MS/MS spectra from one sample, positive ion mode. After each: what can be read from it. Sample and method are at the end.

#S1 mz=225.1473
++++, over 50%: 99.044 [C5H7O2+]
+++, 15 to 50%: 107.085 [C8H11+] 109.064 [C7H9O+] 123.080 [C8H11O+] 123.116 [C9H15+] 167.106 [C10H15O2+ (C3H6O lost)] 183.137 [C11H19O2+ (C2H2O lost)] 225.145 [precursor]
++, 4 to 15%: 165.126 [C11H17O+ (C2H4O2 lost)] 207.137 [C13H19O2+ (H2O lost)]
-> Ion formula C13H21O3+; adduct and structure open. Elutes at 297 s.

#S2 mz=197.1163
++++, over 50%: 95.085 [C7H11+] 137.095 [C9H13O+ (C2H4O2 lost)] 155.106 [C9H15O2+ (C2H2O lost)] 197.116 [precursor]
+++, 15 to 50%: 71.012 [C3H3O2+] 109.101 [C8H13+ (C3H4O3 lost)] 123.080 [C8H11O+ (C3H6O2 lost)] 139.075 [C8H11O2+ (C3H6O lost)] 165.090 [C10H13O2+ (CH4O lost)] 179.106 [C11H15O2+ (H2O lost)]
-> Ion formula C11H17O3+; adduct and structure open. Elutes at 297 s.

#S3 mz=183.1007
++++, over 50%: 123.080 [C8H11O+ (C2H4O2 lost)] 151.075 [C9H11O2+ (CH4O lost)]
+++, 15 to 50%: 141.090 [C8H13O2+ (C2H2O lost)]
++, 4 to 15%: 95.085 [C7H11+ (C3H4O3 lost)] 109.064 [C7H9O+ (C3H6O2 lost)] 113.963 137.095 [C9H13O+ (CH2O2 lost)] 165.090 [C10H13O2+ (H2O lost)]
+, up to 4%: 99.043 123.116
-> Ion formula C10H15O3+; adduct and structure open. Elutes at 297 s.

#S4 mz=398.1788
++++, over 50%: 363.142 [C19H23O7+ (H2O + NH3 lost)] 381.151 [C19H25O8+ (NH3 lost)]
+++, 15 to 50%: 299.126 [C18H19O4+ (CH9NO4 lost)] 303.121 [C17H19O5+ (C2H9NO3 lost)] 317.137 [C18H21O5+ (CH7NO3 lost)] 335.147 [C18H23O6+ (CH5NO2 lost)] 345.131 [C19H21O6+ (2 H2O + NH3 lost)] 345.169 363.179 398.180 [precursor]
-> Ion formula C19H28NO8+; adduct and structure open. Elutes at 298 s.

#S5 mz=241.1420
++++, over 50%: 119.085 [C9H11+] 205.121 [C13H17O2+ (2 H2O lost)] 223.131 [C13H19O3+ (H2O lost)]
+++, 15 to 50%: 95.049 [C6H7O+] 99.043 [C5H7O2+] 163.111 [C11H15O+ (C2H6O3 lost)] 177.126 [C12H17O+ (CH2O2 + H2O lost)] 181.085 [C10H13O3+ (C3H8O lost)] 224.163 241.143 [precursor]
-> Ion formula C13H21O4+; adduct and structure open. Elutes at 298 s.

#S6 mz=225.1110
++++, over 50%: 99.043 [C5H7O2+]
+++, 15 to 50%: 85.028 [C4H5O2+] 107.085 [C8H11+] 109.064 [C7H9O+] 109.101 [C8H13+] 123.116 [C9H15+] 167.106 [C10H15O2+ (C2H2O2 lost)] 183.137 207.137 225.110 [precursor]
-> Ion formula C12H17O4+; adduct and structure open. Elutes at 298 s.

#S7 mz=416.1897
++++, over 50%: 335.147 [C18H23O6+ (CH7NO3 lost)] 353.157 [C18H25O7+ (CH5NO2 lost)] 363.141 [C19H23O7+ (2 H2O + NH3 lost)] 381.153 [C19H25O8+ (H2O + NH3 lost)]
+++, 15 to 50%: 155.069 [C8H11O3+] 303.121 [C17H19O5+] 317.136 [C18H21O5+ (CH9NO4 lost)] 321.131 [C17H21O6+ (C2H9NO3 lost)] 399.166 416.190 [precursor]
-> C19H30NO9+; most likely C19H26O9 as [M+NH4]+. No structure assigned. Elutes at 299 s.

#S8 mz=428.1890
++++, over 50%: 347.147 [C19H23O6+ (CH7NO3 lost)] 393.151 [C20H25O8+ (H2O + NH3 lost)]
+++, 15 to 50%: 173.080 [C8H13O4+] 315.120 [C18H19O5+] 329.136 [C19H21O5+ (CH9NO4 lost)] 333.131 [C18H21O6+ (C2H9NO3 lost)] 361.125 [C19H21O7+ (CH9NO2 lost)] 365.157 [C19H25O7+ (CH5NO2 lost)] 375.139 411.164 [C20H27O9+ (NH3 lost)]
-> C20H30NO9+; most likely C20H26O9 as [M+NH4]+. No structure assigned. Elutes at 299 s.

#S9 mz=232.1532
++++, over 50%: 115.038 [C5H7O3+] 165.090 [C10H13O2+ (CH9NO2 lost)]
+++, 15 to 50%: 83.085 [C6H11+] 101.023 [C4H5O3+] 137.095 [C9H13O+ (C2H9NO3 lost)] 155.106 [C9H15O2+ (C2H7NO2 lost)] 183.101 [C10H15O3+ (CH7NO lost)] 197.116 [C11H17O3+ (H2O + NH3 lost)]
++, 4 to 15%: 101.059 [C5H9O2+] 114.091
-> Ion formula C11H22NO4+; adduct and structure open. Elutes at 299 s.

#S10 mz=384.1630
++++, over 50%: 321.132 [C17H21O6+ (CH5NO2 lost)] 349.126 [C18H21O7+ (H2O + NH3 lost)] 349.163 367.137 [C18H23O8+ (NH3 lost)]
+++, 15 to 50%: 289.105 [C16H17O5+ (C2H9NO3 lost)] 303.121 [C17H19O5+ (CH7NO3 lost)] 303.158 331.115 [C18H19O6+ (2 H2O + NH3 lost)] 331.152 367.174
-> C18H26NO8+; most likely C18H22O8 as [M+NH4]+. No structure assigned. Elutes at 300 s.

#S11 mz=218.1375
++++, over 50%: 151.075 [C9H11O2+ (CH9NO2 lost)]
+++, 15 to 50%: 123.080 [C8H11O+ (C2H9NO3 lost)] 155.106 [C9H15O2+ (CH5NO2 lost)] 183.101 [C10H15O3+ (H2O + NH3 lost)] 201.111 [C10H17O4+ (NH3 lost)]
++, 4 to 15%: 95.085 [C7H11+] 141.090 [C8H13O2+ (C2H7NO2 lost)] 169.085 [C9H13O3+ (CH7NO lost)] 187.095 [C9H15O4+ (CH5N lost)]
-> Ion formula C10H20NO4+; adduct and structure open. Elutes at 301 s.

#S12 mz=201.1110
++++, over 50%: 123.080 [C8H11O+ (C2H6O3 lost)] 151.074 [C9H11O2+ (CH6O2 lost)]
+++, 15 to 50%: 95.085 [C7H11+] 155.106 [C9H15O2+ (CH2O2 lost)]
++, 4 to 15%: 81.069 [C6H9+] 141.090 [C8H13O2+ (C2H4O2 lost)] 169.085 [C9H13O3+ (CH4O lost)] 172.106 183.101 [C10H15O3+ (H2O lost)]
+, up to 4%: 97.064
-> Ion formula C10H17O4+; adduct and structure open. Elutes at 301 s.

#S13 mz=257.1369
++++, over 50%: 147.080 [C10H11O+] 165.090 [C10H13O2+ (C3H8O3 lost)] 193.085 [C11H13O3+ (C2H8O2 lost)] 257.136 [precursor]
+++, 15 to 50%: 119.085 [C9H11+] 165.054 193.049 197.116 [C11H17O3+ (C2H4O2 lost)] 225.075 225.110 [C12H17O4+ (CH4O lost)]
-> Ion formula C13H21O5+; adduct and structure open. Elutes at 301 s.

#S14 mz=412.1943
++++, over 50%: 359.147 [C20H23O6+ (2 H2O + NH3 lost)] 377.157 [C20H25O7+ (H2O + NH3 lost)] 395.172
+++, 15 to 50%: 256.095 313.141 [C19H21O4+ (CH9NO4 lost)] 331.152 [C19H23O5+ (CH7NO3 lost)] 349.125 349.163 [C19H25O6+ (CH5NO2 lost)] 377.119 395.128
-> C20H30NO8+; most likely C20H26O8 as [M+NH4]+. No structure assigned. Elutes at 301 s.

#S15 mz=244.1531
++++, over 50%: 169.085 [C9H13O3+ (C3H9NO lost)]
+++, 15 to 50%: 123.080 [C8H11O+]
++, 4 to 15%: 99.043 [C5H7O2+] 209.116 [C12H17O3+ (H2O + NH3 lost)] 216.101 227.126 [C12H19O4+ (NH3 lost)]
+, up to 4%: 163.111 167.106 181.121 191.106
-> Ion formula C12H22NO4+; adduct and structure open. Elutes at 302 s.

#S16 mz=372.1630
++++, over 50%: 309.131 [C16H21O6+ (CH5NO2 lost)] 337.126 [C17H21O7+ (H2O + NH3 lost)] 337.163 355.136 [C17H23O8+ (NH3 lost)]
+++, 15 to 50%: 259.094 [C15H15O4+] 277.105 [C15H17O5+ (C2H9NO3 lost)] 291.121 [C16H19O5+ (CH7NO3 lost)] 319.116 [C17H19O6+ (2 H2O + NH3 lost)] 319.152 323.111 [C16H19O7+ (CH7NO lost)]
-> C17H26NO8+; most likely C17H22O8 as [M+NH4]+. No structure assigned. Elutes at 302 s.

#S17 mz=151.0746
++++, over 50%: 123.080 [C8H11O+ (CO lost)]
+++, 15 to 50%: 81.069 [C6H9+ (C3H2O2 lost)] 95.085 [C7H11+ (C2O2 lost)] 105.069 [C8H9+ (CH2O2 lost)] 107.085 [C8H11+ (CO2 lost)] 128.019 151.075 [precursor]
++, 4 to 15%: 67.054 [C5H7+ (C4H4O2 lost)] 109.101 133.100
-> Ion formula C9H11O2+; adduct and structure open. Possibly an in-source product of S11. Elutes at 302 s.

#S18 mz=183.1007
++++, over 50%: 123.080 [C8H11O+ (C2H4O2 lost)]
+++, 15 to 50%: 151.075 [C9H11O2+ (CH4O lost)] 183.101 [precursor]
++, 4 to 15%: 81.069 [C6H9+] 95.085 [C7H11+ (C3H4O3 lost)] 105.069 [C8H9+ (C2H6O3 lost)] 109.064 [C7H9O+ (C3H6O2 lost)] 109.101 [C8H13+ (C2H2O3 lost)] 113.963 165.090 [C10H13O2+ (H2O lost)]
-> Ion formula C10H15O3+; adduct and structure open. Elutes at 303 s.

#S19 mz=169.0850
++++, over 50%: 123.080 [C8H11O+ (CH2O2 lost)]
+++, 15 to 50%: 81.069 [C6H9+ (C3H4O3 lost)] 95.085 [C7H11+ (C2H2O3 lost)] 109.064 [C7H9O+ (C2H4O2 lost)] 109.101 113.059 [C6H9O2+ (C3H4O lost)] 151.075 [C9H11O2+ (H2O lost)] 169.085 [precursor]
++, 4 to 15%: 95.049 [C6H7O+ (C3H6O2 lost)] 137.059 [C8H9O2+ (CH4O lost)]
-> Ion formula C9H13O3+; adduct and structure open. Elutes at 303 s.

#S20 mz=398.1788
++++, over 50%: 363.142 [C19H23O7+ (H2O + NH3 lost)] 381.151 [C19H25O8+ (NH3 lost)]
+++, 15 to 50%: 289.142 [C17H21O4+] 303.121 [C17H19O5+ (C2H9NO3 lost)] 317.137 [C18H21O5+ (CH7NO3 lost)] 335.147 [C18H23O6+ (CH5NO2 lost)] 345.131 [C19H21O6+ (2 H2O + NH3 lost)] 345.168 349.126 [C18H21O7+ (CH7NO lost)] 363.180
-> Ion formula C19H28NO8+; adduct and structure open. Elutes at 304 s.

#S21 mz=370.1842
++++, over 50%: 178.122 [C11H16NO+] 335.147 [C18H23O6+ (H2O + NH3 lost)] 353.157 [C18H25O7+ (NH3 lost)]
+++, 15 to 50%: 275.126 [C16H19O4+ (C2H9NO3 lost)] 289.141 [C17H21O4+ (CH7NO3 lost)] 293.136 [C16H21O5+ (C2H7NO2 lost)] 307.152 [C17H23O5+ (CH5NO2 lost)] 317.137 [C18H21O5+ (2 H2O + NH3 lost)] 335.110 353.120
-> Ion formula C18H28NO7+; adduct and structure open. Elutes at 304 s.

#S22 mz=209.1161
++++, over 50%: 145.100 [C11H13+ (CH2O2 + H2O lost)] 163.111 [C11H15O+ (CH2O2 lost)] 191.106 [C12H15O2+ (H2O lost)] 209.116 [precursor]
+++, 15 to 50%: 91.054 [C7H7+] 107.085 [C8H11+] 109.064 [C7H9O+] 135.043 [C8H7O2+ (C4H10O lost)] 149.095 [C10H13O+ (C2H4O2 lost)] 173.095 [C12H13O+ (2 H2O lost)]
-> Ion formula C12H17O3+; adduct and structure open. Elutes at 304 s.

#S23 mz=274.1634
++++, over 50%: 239.126 [C13H19O4+ (H2O + NH3 lost)]
+++, 15 to 50%: 121.100 [C9H13+] 179.106 [C11H15O2+ (C2H9NO3 lost)] 193.121 [C12H17O2+ (CH7NO3 lost)] 203.106 [C13H15O2+ (H9NO3 lost)] 221.116 [C13H17O3+ (2 H2O + NH3 lost)] 225.075
++, 4 to 15%: 175.111 [C12H15O+ (CH9NO4 lost)] 211.131 [C12H19O3+ (CH5NO2 lost)] 257.136 [C13H21O5+ (NH3 lost)]
-> C13H24NO5+; most likely C13H20O5 as [M+NH4]+. No structure assigned. Elutes at 306 s.

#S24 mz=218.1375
++++, over 50%: 183.101 [C10H15O3+ (H2O + NH3 lost)]
+++, 15 to 50%: 123.080 [C8H11O+ (C2H9NO3 lost)] 151.075 [C9H11O2+ (CH9NO2 lost)] 155.106 [C9H15O2+ (CH5NO2 lost)] 201.111 [C10H17O4+ (NH3 lost)]
++, 4 to 15%: 95.085 [C7H11+] 141.090 [C8H13O2+ (C2H7NO2 lost)] 165.090 [C10H13O2+ (2 H2O + NH3 lost)] 169.085 [C9H13O3+ (CH7NO lost)]
+, up to 4%: 187.095
-> C10H20NO4+; most likely C10H16O4 as [M+NH4]+. No structure assigned. Elutes at 306 s.
Candidates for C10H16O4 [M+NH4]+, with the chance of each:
- 8% methyl 5-(5-oxooxolan-2-yl)pentanoate, COC(=O)CCCCC1CCC(=O)O1
- 7% methyl 4-[(3R,5R)-5-methyl-2-oxooxolan-3-yl]butanoate, COC(=O)CCCC1CC(C)OC1=O
- 6% methyl 3-(2,2-dimethyl-5-oxooxolan-3-yl)propanoate, COC(=O)CCC1CC(=O)OC1(C)C
- 79% other

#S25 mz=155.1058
++++, over 50%: 95.085 [C7H11+ (C2H4O2 lost)] 109.101 [C8H13+ (CH2O2 lost)]
+++, 15 to 50%: 67.054 [C5H7+ (C4H8O2 lost)] 81.069 [C6H9+ (C3H6O2 lost)] 113.963 123.080 [C8H11O+ (CH4O lost)]
++, 4 to 15%: 72.937 95.049 [C6H7O+ (C3H8O lost)] 131.973 155.105 [precursor]
-> Ion formula C9H15O2+; adduct and structure open. Elutes at 306 s.

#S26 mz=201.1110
++++, over 50%: 123.080 [C8H11O+ (C2H6O3 lost)]
+++, 15 to 50%: 95.085 [C7H11+] 141.090 [C8H13O2+ (C2H4O2 lost)] 151.075 [C9H11O2+ (CH6O2 lost)] 155.106 [C9H15O2+ (CH2O2 lost)] 183.101 [C10H15O3+ (H2O lost)]
++, 4 to 15%: 81.069 [C6H9+] 105.069 [C8H9+ (C2H8O4 lost)] 109.064 [C7H9O+ (C3H8O3 lost)] 169.085 [C9H13O3+ (CH4O lost)]
-> Ion formula C10H17O4+; adduct and structure open. Elutes at 307 s.

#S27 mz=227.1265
++++, over 50%: 191.106 [C12H15O2+ (2 H2O lost)]
+++, 15 to 50%: 121.100 [C9H13+] 123.080 [C8H11O+] 149.095 [C10H13O+ (C2H6O3 lost)] 163.111 [C11H15O+ (CH2O2 + H2O lost)] 167.106 [C10H15O2+ (C2H4O2 lost)] 169.085 [C9H13O3+ (C3H6O lost)] 173.095 [C12H13O+ (3 H2O lost)] 209.116 [C12H17O3+ (H2O lost)] 227.126 [precursor]
-> Ion formula C12H19O4+; adduct and structure open. Elutes at 307 s.

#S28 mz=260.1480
++++, over 50%: 101.059 [C5H9O2+] 115.038 [C5H7O3+] 193.085 [C11H13O3+ (CH9NO2 lost)] 225.111 [C12H17O4+ (H2O + NH3 lost)]
+++, 15 to 50%: 113.059 [C6H9O2+] 165.090 [C10H13O2+ (C2H9NO3 lost)] 211.095 [C11H15O4+ (CH7NO lost)] 243.121 [C12H19O5+ (NH3 lost)]
++, 4 to 15%: 114.091 142.085
-> Ion formula C12H22NO5+; adduct and structure open. Elutes at 307 s.

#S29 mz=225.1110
++++, over 50%: 115.038 [C5H7O3+] 165.090 [C10H13O2+ (C2H4O2 lost)] 193.085 [C11H13O3+ (CH4O lost)]
+++, 15 to 50%: 89.059 [C4H9O2+] 119.085 [C9H11+] 137.095 [C9H13O+ (C3H4O3 lost)] 147.080 [C10H11O+ (C2H6O3 lost)] 179.106 [C11H15O2+ (CH2O2 lost)] 207.100 [C12H15O3+ (H2O lost)] 225.111 [precursor]
-> Ion formula C12H17O4+; adduct and structure open. Elutes at 308 s.

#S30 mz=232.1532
++++, over 50%: 151.111 [C10H15O+ (CH7NO3 lost)] 165.090 [C10H13O2+ (CH9NO2 lost)] 215.127 [C11H19O4+ (NH3 lost)]
+++, 15 to 50%: 99.044 [C5H7O2+] 133.100 [C10H13+ (CH9NO4 lost)] 137.095 [C9H13O+ (C2H9NO3 lost)] 179.106 [C11H15O2+ (2 H2O + NH3 lost)] 183.101 [C10H15O3+ (CH7NO lost)] 197.116 [C11H17O3+ (H2O + NH3 lost)] 214.158
-> Ion formula C11H22NO4+; adduct and structure open. Elutes at 308 s.

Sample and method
Source given for the study: environmental samples
Sample: extract: PPL solid-phase extraction; method: laboratory 30; material: algae extract 45% in marine DOM
Data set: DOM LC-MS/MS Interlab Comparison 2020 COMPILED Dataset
